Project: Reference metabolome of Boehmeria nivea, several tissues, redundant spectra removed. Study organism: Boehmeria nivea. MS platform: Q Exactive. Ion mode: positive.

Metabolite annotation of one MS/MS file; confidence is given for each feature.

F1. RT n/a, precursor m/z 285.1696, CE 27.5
strong (>30%): 285.1696 [precursor] 211.1328 [C12H19O3+ (C3H6O2 lost)] 193.1224 [C12H17O2+ (C3H8O3 lost)] 95.0497 [C6H7O+] 85.0290 [C4H5O2+] 81.0342 [C5H5O+]
medium (5-30%): 91.0548 [C7H7+] 83.0862 [C6H11+] 81.0705 [C6H9+] 79.0549 [C6H7+]
-> Likely formula C15H24O5 ([M+H]+, ion C15H25O5+).
Structure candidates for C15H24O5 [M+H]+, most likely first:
O=C(CCCCCCCc1ccco1)OCC(O)CO (in silico) (0.11)
CCC=CCC1C(=O)CCC1CC(=O)OCC(O)CO (0.10)
none of these (0.79)

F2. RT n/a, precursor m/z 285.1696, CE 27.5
strong (>30%): 193.1225 [C12H17O2+ (C3H8O3 lost)] 81.0342 [C5H5O+]
medium (5-30%): 267.1592 [C15H23O4+ (H2O lost)] 175.1120 [C12H15O+] 95.0498 [C6H7O+] 91.0549 [C7H7+] 83.0863 [C6H11+] 81.0706 [C6H9+] 79.0549 [C6H7+] 67.0551 [C5H7+]
-> Likely formula C15H24O5 ([M+H]+, ion C15H25O5+). Likely class: Fatty Acyls.
Structure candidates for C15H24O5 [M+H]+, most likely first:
O=C(CCCCCCCc1ccco1)OCC(O)CO (in silico) (0.11)
CCC=CCC1C(=O)CCC1CC(=O)OCC(O)CO (0.10)
none of these (0.79)

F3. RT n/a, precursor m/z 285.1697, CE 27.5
strong (>30%): 285.1697 [precursor] 165.1275 [C11H17O+] 147.1169 [C11H15+] 123.1171 [C9H15+] 105.0703 [C8H9+] 81.0706 [C6H9+] 67.0551 [C5H7+]
medium (5-30%): 119.0859 [C9H11+] 91.0548 [C7H7+] 57.0344 [C3H5O+]
-> Ion formula C15H25O5+; adduct and structure open.

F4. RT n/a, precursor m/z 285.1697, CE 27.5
strong (>30%): 285.1699 [precursor] 165.1277 [C11H17O+] 147.1170 [C11H15+] 123.1172 [C9H15+] 105.0703 [C8H9+] 81.0706 [C6H9+] 67.0551 [C5H7+]
medium (5-30%): 119.0859 [C9H11+] 91.0549 [C7H7+] 57.0344 [C3H5O+]
-> Ion formula C15H25O5+; adduct and structure open.

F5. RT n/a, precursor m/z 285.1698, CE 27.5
strong (>30%): 285.1703 [precursor] 193.1225 [C12H17O2+ (C3H8O3 lost)] 147.1169 [C11H15+] 105.0703 [C8H9+] 95.0497 [C6H7O+] 91.0548 [C7H7+] 81.0706 [C6H9+] 81.0342 [C5H5O+] 79.0549 [C6H7+] 67.0550 [C5H7+]
-> Ion formula C15H25O5+; adduct and structure open.

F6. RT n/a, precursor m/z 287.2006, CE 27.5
strong (>30%): 287.2002 [precursor] 269.1901 [C19H25O+ (H2O lost)] 145.1013 [C11H13+] 131.0857 [C10H11+]
medium (5-30%): 173.1328 [C13H17+] 171.1169 [C13H15+] 121.1014 [C9H13+] 119.0859 [C9H11+] 107.0859 [C8H11+] 105.0704 [C8H9+]
-> Ion formula C19H27O2+; adduct and structure open.

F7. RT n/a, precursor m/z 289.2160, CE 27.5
strong (>30%): 289.2161 [precursor] 257.1899 [C18H25O+ (CH4O lost)] 147.1169 [C11H15+] 145.1013 [C11H13+] 133.1013 [C10H13+] 119.0858 [C9H11+] 105.0703 [C8H9+] 91.0548 [C7H7+]
medium (5-30%): 81.0706 [C6H9+] 55.0551 [C4H7+]
-> Ion formula C19H29O2+; adduct and structure open.

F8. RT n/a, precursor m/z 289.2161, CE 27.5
strong (>30%): 289.2162 [precursor] 257.1901 [C18H25O+ (CH4O lost)] 147.1169 [C11H15+] 145.1013 [C11H13+] 133.1013 [C10H13+] 119.0859 [C9H11+] 105.0703 [C8H9+] 91.0548 [C7H7+]
medium (5-30%): 81.0706 [C6H9+] 55.0551 [C4H7+]
-> Ion formula C19H29O2+; adduct and structure open.

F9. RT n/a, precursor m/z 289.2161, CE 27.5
strong (>30%): 289.2162 [precursor] 133.1013 [C10H13+] 119.0859 [C9H11+] 105.0703 [C8H9+] 91.0548 [C7H7+]
medium (5-30%): 147.1170 [C11H15+] 145.1014 [C11H13+] 131.0858 [C10H11+] 81.0706 [C6H9+] 79.0550 [C6H7+]
-> Ion formula C19H29O2+; adduct and structure open.

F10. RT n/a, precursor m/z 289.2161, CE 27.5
strong (>30%): 289.2158 [precursor] 285.1008 147.1169 [C11H15+] 145.1012 [C11H13+] 133.1014 [C10H13+] 119.0858 [C9H11+] 105.0703 [C8H9+] 91.0548 [C7H7+] 81.0705 [C6H9+] 67.0551 [C5H7+]
-> Ion formula C19H29O2+; adduct and structure open.

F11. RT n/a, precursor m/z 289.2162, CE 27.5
strong (>30%): 289.2161 [precursor] 147.1168 [C11H15+] 133.1013 [C10H13+] 119.0858 [C9H11+] 105.0703 [C8H9+] 91.0548 [C7H7+]
medium (5-30%): 257.1900 [C18H25O+ (CH4O lost)] 159.1169 [C12H15+] 145.1013 [C11H13+] 131.0857 [C10H11+]
-> Ion formula C19H29O2+; adduct and structure open.

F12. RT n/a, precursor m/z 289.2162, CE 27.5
strong (>30%): 289.2159 [precursor] 147.1169 [C11H15+] 133.1014 [C10H13+] 119.0859 [C9H11+] 105.0704 [C8H9+] 91.0549 [C7H7+]
medium (5-30%): 257.1902 [C18H25O+ (CH4O lost)] 159.1170 [C12H15+] 145.1014 [C11H13+] 81.0706 [C6H9+]
-> Ion formula C19H29O2+; adduct and structure open.

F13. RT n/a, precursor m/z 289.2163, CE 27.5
strong (>30%): 289.2158 [precursor] 133.1013 [C10H13+] 119.0859 [C9H11+] 105.0703 [C8H9+] 91.0548 [C7H7+] 81.0706 [C6H9+]
medium (5-30%): 159.1170 [C12H15+] 147.1169 [C11H15+] 145.1012 [C11H13+] 79.0549 [C6H7+]
-> Ion formula C19H29O2+; adduct and structure open.

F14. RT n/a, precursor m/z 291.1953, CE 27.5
strong (>30%): 291.1955 [precursor] 207.1380 [C13H19O2+ (C5H8O lost)] 151.0755 [C9H11O2+] 123.0807 [C8H11O+]
medium (5-30%): 233.1537 [C15H21O2+ (C3H6O lost)] 197.1172 [C11H17O3+ (C7H10 lost)] 189.1276 [C13H17O+] 145.1012 [C11H13+] 111.0808 [C7H11O+] 95.0861 [C7H11+]
-> Ion formula C18H27O3+; adduct and structure open.

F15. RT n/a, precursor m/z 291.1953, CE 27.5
strong (>30%): 291.1953 [precursor]
medium (5-30%): 273.1850 [C18H25O2+ (H2O lost)] 119.0858 [C9H11+] 105.0702 [C8H9+] 93.0705 [C7H9+] 91.0548 [C7H7+] 81.0706 [C6H9+] 79.0549 [C6H7+] 55.0551 [C4H7+]
weak (<5%): 67.0550 [C5H7+]
-> Ion formula C18H27O3+; adduct and structure open.

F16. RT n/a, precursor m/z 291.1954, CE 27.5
strong (>30%): 291.1955 [precursor]
medium (5-30%): 81.0706 [C6H9+] 79.0549 [C6H7+] 55.0551 [C4H7+]
weak (<5%): 147.0806 [C10H11O+] 119.0859 [C9H11+] 105.0704 [C8H9+] 93.0705 [C7H9+] 91.0548 [C7H7+] 67.0551 [C5H7+]
-> Ion formula C18H27O3+; adduct and structure open.

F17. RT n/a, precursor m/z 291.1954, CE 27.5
strong (>30%): 95.0497 [C6H7O+] 67.0551 [C5H7+]
medium (5-30%): 273.1848 [C18H25O2+ (H2O lost)] 131.0857 [C10H11+] 105.0703 [C8H9+] 93.0705 [C7H9+] 91.0548 [C7H7+] 81.0705 [C6H9+] 79.0549 [C6H7+] 55.0552 [C4H7+]
-> Ion formula C18H27O3+; adduct and structure open.

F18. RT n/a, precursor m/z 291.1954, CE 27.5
strong (>30%): 291.1954 [precursor]
medium (5-30%): 105.0704 [C8H9+] 93.0704 [C7H9+] 91.0548 [C7H7+] 81.0706 [C6H9+] 79.0549 [C6H7+] 55.0551 [C4H7+]
weak (<5%): 119.0859 [C9H11+] 95.0497 [C6H7O+] 67.0551 [C5H7+]
-> Ion formula C18H27O3+; adduct and structure open.

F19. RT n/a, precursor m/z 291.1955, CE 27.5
strong (>30%): 167.1068 [C10H15O2+] 121.1015 [C9H13+]
medium (5-30%): 291.1954 [precursor] 233.1537 [C15H21O2+ (C3H6O lost)] 149.0963 [C10H13O+] 109.0652 [C7H9O+] 107.0860 [C8H11+] 105.0703 [C8H9+] 93.0705 [C7H9+] 79.0549 [C6H7+]
-> Ion formula C18H27O3+; adduct and structure open.

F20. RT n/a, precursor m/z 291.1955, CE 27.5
strong (>30%): 291.1954 [precursor] 233.1537 [C15H21O2+ (C3H6O lost)] 207.1380 [C13H19O2+ (C5H8O lost)] 151.0755 [C9H11O2+] 123.0807 [C8H11O+] 111.0808 [C7H11O+]
medium (5-30%): 197.1172 [C11H17O3+ (C7H10 lost)] 191.1430 [C13H19O+] 189.1275 [C13H17O+] 95.0861 [C7H11+]
-> Ion formula C18H27O3+; adduct and structure open.

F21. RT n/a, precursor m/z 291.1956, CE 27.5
strong (>30%): 291.1956 [precursor]
medium (5-30%): 273.1854 [C18H25O2+ (H2O lost)] 119.0859 [C9H11+] 105.0704 [C8H9+] 93.0705 [C7H9+] 91.0549 [C7H7+] 81.0706 [C6H9+] 79.0550 [C6H7+] 67.0551 [C5H7+] 55.0552 [C4H7+]
-> Ion formula C18H27O3+; adduct and structure open.

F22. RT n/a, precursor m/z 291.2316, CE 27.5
strong (>30%): 291.2316 [precursor] 149.1327 [C11H17+] 135.1169 [C10H15+] 121.1014 [C9H13+] 107.0860 [C8H11+] 95.0861 [C7H11+] 93.0704 [C7H9+] 81.0706 [C6H9+] 79.0549 [C6H7+] 67.0551 [C5H7+]
-> Ion formula C19H31O2+; adduct and structure open. Likely class: Fatty Acyls.

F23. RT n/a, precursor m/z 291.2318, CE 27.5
strong (>30%): 291.2318 [precursor] 135.1169 [C10H15+] 121.1015 [C9H13+] 107.0860 [C8H11+] 95.0861 [C7H11+] 93.0705 [C7H9+] 91.0549 [C7H7+] 81.0706 [C6H9+] 79.0550 [C6H7+] 67.0551 [C5H7+]
-> Ion formula C19H31O2+; adduct and structure open.

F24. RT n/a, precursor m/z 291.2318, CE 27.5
strong (>30%): 291.2317 [precursor] 121.1014 [C9H13+] 107.0860 [C8H11+] 105.0703 [C8H9+] 95.0861 [C7H11+] 93.0704 [C7H9+] 91.0548 [C7H7+] 81.0706 [C6H9+] 79.0549 [C6H7+] 67.0551 [C5H7+]
-> Ion formula C19H31O2+; adduct and structure open.

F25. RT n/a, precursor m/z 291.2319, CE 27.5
strong (>30%): 291.2318 [precursor] 149.1327 [C11H17+] 135.1170 [C10H15+] 121.1015 [C9H13+] 107.0860 [C8H11+] 95.0862 [C7H11+] 93.0705 [C7H9+] 81.0707 [C6H9+] 79.0550 [C6H7+] 67.0551 [C5H7+]
-> Ion formula C19H31O2+; adduct and structure open.

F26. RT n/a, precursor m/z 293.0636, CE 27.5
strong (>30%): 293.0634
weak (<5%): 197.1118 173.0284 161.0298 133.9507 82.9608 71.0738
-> Unassigned.

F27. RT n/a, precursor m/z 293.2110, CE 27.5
strong (>30%): 293.2110 [precursor]
medium (5-30%): 121.0651 [C8H9O+]
weak (<5%): 275.2006 [C18H27O2+ (H2O lost)] 107.0496 [C7H7O+] 95.0497 [C6H7O+] 93.0704 [C7H9+] 81.0705 [C6H9+] 79.0549 [C6H7+] 67.0550 [C5H7+] 55.0551 [C4H7+]
-> Ion formula C18H29O3+; adduct and structure open.

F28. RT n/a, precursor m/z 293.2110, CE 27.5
strong (>30%): 275.2007 [C18H27O2+ (H2O lost)]
medium (5-30%): 293.2112 [precursor] 257.1905 [C18H25O+ (2 H2O lost)] 133.1014 [C10H13+] 105.0689 95.0847 93.0691 81.0693 [C6H9+] 69.0694 [C5H9+] 67.0538 [C5H7+]
-> Likely formula C18H28O3 ([M+H]+, ion C18H29O3+). Likely class: Fatty Acyls.

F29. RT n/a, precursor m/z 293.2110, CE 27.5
strong (>30%): 275.2005 [C18H27O2+ (H2O lost)] 133.1012 [C10H13+] 119.0858 [C9H11+] 105.0704 [C8H9+] 95.0860 [C7H11+] 93.0704 [C7H9+] 91.0548 [C7H7+] 81.0706 [C6H9+] 79.0549 [C6H7+] 67.0550 [C5H7+]
-> Ion formula C18H29O3+; adduct and structure open.

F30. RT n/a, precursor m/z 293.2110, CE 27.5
strong (>30%): 293.2113 [precursor] 275.2007 [C18H27O2+ (H2O lost)] 119.0858 [C9H11+] 107.0860 [C8H11+] 105.0704 [C8H9+] 93.0704 [C7H9+] 91.0548 [C7H7+] 81.0706 [C6H9+] 79.0549 [C6H7+] 67.0551 [C5H7+]
-> Ion formula C18H29O3+; adduct and structure open.

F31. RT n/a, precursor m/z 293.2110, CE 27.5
strong (>30%): 275.2006 [C18H27O2+ (H2O lost)] 107.0859 [C8H11+] 105.0703 [C8H9+] 79.0549 [C6H7+]
medium (5-30%): 97.1017 [C7H13+] 93.0705 [C7H9+] 91.0548 [C7H7+] 81.0706 [C6H9+] 67.0550 [C5H7+] 55.0551 [C4H7+]
-> Ion formula C18H29O3+; adduct and structure open. Likely class: Fatty Acyls.

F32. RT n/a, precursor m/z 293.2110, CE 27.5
strong (>30%): 275.2007 [C18H27O2+ (H2O lost)] 107.0860 [C8H11+] 105.0703 [C8H9+] 93.0705 [C7H9+] 79.0549 [C6H7+]
medium (5-30%): 293.2116 [precursor] 119.0859 [C9H11+] 91.0549 [C7H7+] 81.0706 [C6H9+] 67.0551 [C5H7+]
-> Ion formula C18H29O3+; adduct and structure open.

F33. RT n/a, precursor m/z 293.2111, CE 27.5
strong (>30%): 275.2007 [C18H27O2+ (H2O lost)] 97.0654 [C6H9O+] 55.0188 [C3H3O+]
medium (5-30%): 149.0964 [C10H13O+] 107.0860 [C8H11+] 93.0704 [C7H9+] 81.0707 [C6H9+] 79.0550 [C6H7+] 69.0707 [C5H9+] 67.0551 [C5H7+]
-> Ion formula C18H29O3+; adduct and structure open.

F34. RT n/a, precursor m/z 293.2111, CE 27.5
strong (>30%): 219.1744 [C15H23O+ (C3H6O2 lost)]
medium (5-30%): 293.2111 [precursor] 275.2006 [C18H27O2+ (H2O lost)] 105.0703 [C8H9+] 93.0705 [C7H9+] 91.0548 [C7H7+] 81.0705 [C6H9+] 79.0550 [C6H7+] 67.0551 [C5H7+] 57.0344 [C3H5O+]
-> Ion formula C18H29O3+; adduct and structure open.

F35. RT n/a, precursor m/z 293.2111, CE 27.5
strong (>30%): 293.2111 [precursor] 275.2005 [C18H27O2+ (H2O lost)] 109.0652 [C7H9O+] 81.0706 [C6H9+] 79.0549 [C6H7+]
medium (5-30%): 105.0703 [C8H9+] 95.0861 [C7H11+] 93.0704 [C7H9+] 91.0548 [C7H7+] 67.0551 [C5H7+]
-> Ion formula C18H29O3+; adduct and structure open.

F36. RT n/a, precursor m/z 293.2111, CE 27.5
strong (>30%): 293.2110 [precursor] 275.2006 [C18H27O2+ (H2O lost)] 119.0859 [C9H11+] 107.0859 [C8H11+] 105.0703 [C8H9+] 93.0704 [C7H9+] 91.0548 [C7H7+] 81.0706 [C6H9+] 79.0549 [C6H7+] 67.0550 [C5H7+]
-> Ion formula C18H29O3+; adduct and structure open.

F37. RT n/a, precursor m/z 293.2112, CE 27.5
strong (>30%): 293.2108 [precursor]
medium (5-30%): 275.2010 [C18H27O2+ (H2O lost)] 107.0860 [C8H11+] 95.0862 [C7H11+] 94.0738 93.0705 [C7H9+] 91.0548 [C7H7+] 81.0706 [C6H9+] 79.0550 [C6H7+] 67.0551 [C5H7+]
-> Ion formula C18H29O3+; adduct and structure open. Likely class: Fatty Acyls.

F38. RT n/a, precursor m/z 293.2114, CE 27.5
strong (>30%): 293.2112 [precursor] 135.1170 [C10H15+] 121.1015 [C9H13+] 109.1016 [C8H13+] 107.0860 [C8H11+] 95.0861 [C7H11+] 93.0704 [C7H9+] 85.0654 [C5H9O+] 81.0706 [C6H9+] 55.0551 [C4H7+]
-> Ion formula C18H29O3+; adduct and structure open.
